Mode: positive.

{"id": "F1", "precursor": 261.1270, "charge": "1+", "peak_mz": [84.0449, 85.0401, 113.1076, 120.0811, 128.0589, 136.0758, 141.1019, 169.1332, 189.2181, 197.1284, 243.1131, 261.1252], "intensity": [3, 3, 4, 3, 3, 4, 9, 15, 3, 100, 11, 6], "ion": ["", "", "", "", "", "", "C7H13N2O+", "C9H17N2O+ loss of C2H4O2S", "", "C10H17N2O2+ loss of CH4OS", "", "C11H21N2O3S+ precursor"]}
Call: C11H21N2O3S+; most likely C11H20N2O3S as [M+H]+. No structure assigned. Likely class: Carboxylic acids and derivatives. Confidence 0.95. It comes off at 0.5 min.

{"id": "F2", "precursor": 223.1441, "charge": "1+", "peak_mz": [73.0472, 91.0577, 109.0762, 117.0698, 121.0763, 125.0713, 135.0919, 139.0583, 149.1155, 150.1279, 177.1388, 187.1230, 195.1215, 205.1337, 207.0324, 223.1446], "intensity": [3, 8, 9, 4, 13, 4, 10, 5, 4, 4, 44, 9, 4, 100, 4, 20], "ion": ["", "", "C6H9N2+", "", "C7H9N2+", "", "C8H11N2+ loss of C4H8O2", "", "", "", "C11H17N2+ loss of CH2O2", "C12H15N2+ loss of 2 H2O", "", "C12H17N2O+ loss of H2O", "", "C12H19N2O2+ precursor"]}
Call: Composition C12H19N2O2+; not identified further. Another ion of the same compound would help confirm this. Confidence 0.97. It comes off at 3.1 min.

{"id": "F3", "precursor": 143.1067, "charge": "1+", "peak_mz": [53.9255, 55.0523, 55.0549, 69.0341, 69.0703, 72.0811, 83.0860, 97.1016, 100.1120, 102.9632, 107.0857, 114.1155, 120.0234, 125.0960, 128.0617], "intensity": [9, 13, 100, 17, 21, 15, 64, 59, 32, 10, 15, 51, 24, 19, 16], "ion": ["", "", "C4H7+ loss of C4H8O2", "C4H5O+ loss of C4H10O", "C5H9+ loss of C3H6O2", "", "C6H11+ loss of C2H4O2", "C7H13+ loss of CH2O2", "", "", "C8H11+ loss of 2 H2O", "", "", "C8H13O+ loss of H2O", ""]}
Call: C8H15O2+; most likely C8H14O2 as [M+H]+. No structure assigned. Confidence 0.91. It comes off at 2.8 min.
Structure candidates for C8H14O2 [M+H]+, most likely first: CCCC1CCCC(=O)O1, p=28% | 3-Hexenyl acetate, CCC=CCCOC(C)=O, p=7% | gamma-Octanolactone, CCCCC1CCC(=O)O1, p=3% | something else, p=62%

{"id": "F4", "precursor": 317.1496, "charge": "1+", "peak_mz": [57.0706, 78.9821, 85.0652, 130.0651, 140.0248, 146.0598, 159.0919, 170.0592, 187.0864, 188.0706, 205.0971, 253.1344, 271.1447], "intensity": [45, 6, 20, 79, 5, 29, 77, 7, 9, 100, 7, 12, 19], "ion": ["C4H9+", "", "C5H9O+", "C9H8N+", "", "C9H8NO+", "C10H11N2+", "", "C11H11N2O+", "C11H10NO2+", "C11H13N2O2+", "C16H17N2O+ loss of CH2O2 + H2O", "C16H19N2O2+ loss of CH2O2"]}
Call: C17H21N2O4+; most likely C17H20N2O4 as [M+H]+. No structure assigned. Confidence 1.00. It comes off at 4.6 min.
Structure candidates for C17H20N2O4 [M+H]+, most likely first: CCC(C)C(=O)C(=O)NC(Cc1c[nH]c2ccccc12)C(=O)O, p=18% | CC(C)CC(=O)C(=O)NC(Cc1c[nH]c2ccccc12)C(=O)O (in silico), p=9% | something else, p=73%

{"id": "F5", "precursor": 264.0867, "charge": "1+", "peak_mz": [91.0540, 194.2392, 204.0639, 222.0759, 246.0760], "intensity": [6, 5, 5, 100, 37], "ion": ["C7H7+", "", "", "C11H12NO4+ loss of C2H2O", "C13H12NO4+ loss of H2O"]}
Call: C13H14NO5+; most likely C13H13NO5 as [M+H]+. No structure assigned. Confidence 0.76. It comes off at 3.2 min.

{"id": "F6", "precursor": 245.1130, "charge": "1+", "peak_mz": [69.0453, 71.0497, 97.0288, 127.0391, 213.0869, 245.1130], "intensity": [100, 3, 9, 4, 24, 66], "ion": ["C3H5N2+", "", "C5H5O2+", "C6H7O3+", "C9H13N2O4+ loss of CH4O", "C10H17N2O5+ precursor"]}
Call: Ion formula probably C10H17N2O5+. Confidence 0.87. It comes off at 0.3 min.

{"id": "F7", "precursor": 227.1178, "charge": "1+", "peak_mz": [64.0325, 69.0341, 162.1325, 167.0697, 205.0648, 209.1071, 209.1300, 227.1174], "intensity": [4, 4, 3, 4, 4, 100, 4, 23], "ion": ["", "C4H5O+", "", "", "", "C14H13N2+ loss of H2O", "", "C14H15N2O+ precursor"]}
Call: Composition C14H15N2O+; not identified further. Confidence 1.00. It comes off at 2.2 min.

{"id": "F8", "precursor": 235.0866, "charge": "1+", "peak_mz": [57.0704, 63.9281, 79.0764, 179.1066, 206.0843, 207.0918, 214.9140, 235.0867], "intensity": [4, 2, 2, 5, 6, 15, 2, 100], "ion": ["", "", "", "", "C14H10N2+•", "C14H11N2+ loss of CO", "", "C15H11N2O+ precursor"]}
Call: Composition C15H11N2O+; not identified further. Confidence 1.00. It comes off at 2.6 min.

{"id": "F9", "precursor": 175.0602, "charge": "1+", "peak_mz": [55.0185, 59.0497, 61.0291, 71.0133, 73.0287, 75.0447, 87.0444, 91.0543, 103.0392, 115.0392, 129.0695, 131.0337, 133.0842, 147.0794, 175.0593], "intensity": [7, 22, 29, 72, 6, 56, 36, 7, 100, 82, 7, 12, 8, 6, 16], "ion": ["C3H3O+", "C3H7O+", "C2H5O2+", "C3H3O2+", "C3H5O2+", "C3H7O2+", "C4H7O2+ loss of C3H4O3", "", "C4H7O3+ loss of C3H4O2", "C5H7O3+ loss of C2H4O2", "", "C5H7O4+ loss of C2H4O", "", "", "C7H11O5+ precursor"]}
Call: Composition C7H11O5+; not identified further. Confidence 0.99. It comes off at 0.5 min.

{"id": "F10", "precursor": 165.1275, "charge": "1+", "peak_mz": [57.0342, 67.0549, 69.0705, 79.0549, 81.0704, 91.0550, 93.0706, 95.0498, 95.0860, 105.0702, 107.0859, 109.0651, 109.1014, 118.9633, 119.0857, 121.1014, 123.1166, 137.0960, 141.9788, 147.1167, 165.1271], "intensity": [7, 27, 5, 18, 66, 30, 24, 8, 17, 50, 21, 15, 7, 14, 49, 64, 7, 7, 26, 100, 91], "ion": ["C3H5O+", "C5H7+ loss of C6H10O", "C5H9+ loss of C6H8O", "C6H7+ loss of C5H10O", "C6H9+ loss of C5H8O", "C7H7+ loss of C4H10O", "C7H9+ loss of C4H8O", "C6H7O+ loss of C5H10", "C7H11+ loss of C4H6O", "C8H9+ loss of C3H8O", "C8H11+ loss of C3H6O", "C7H9O+ loss of C4H8", "C8H13+ loss of C3H4O", "", "C9H11+ loss of C2H6O", "C9H13+ loss of C2H4O", "C9H15+ loss of C2H2O", "C9H13O+ loss of C2H4", "", "C11H15+ loss of H2O", "C11H17O+ precursor"]}
Call: Composition C11H17O+; not identified further. Likely class: Organooxygen compounds. Confidence 1.00. It comes off at 3.6 min.

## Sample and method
The study covers: Botrytis cinerea, Bacillus subtilis
Acquired on: Q Exactive HF
Run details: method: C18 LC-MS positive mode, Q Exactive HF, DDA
Data set: Botrytis-Bacillus - Interaction
Keywords: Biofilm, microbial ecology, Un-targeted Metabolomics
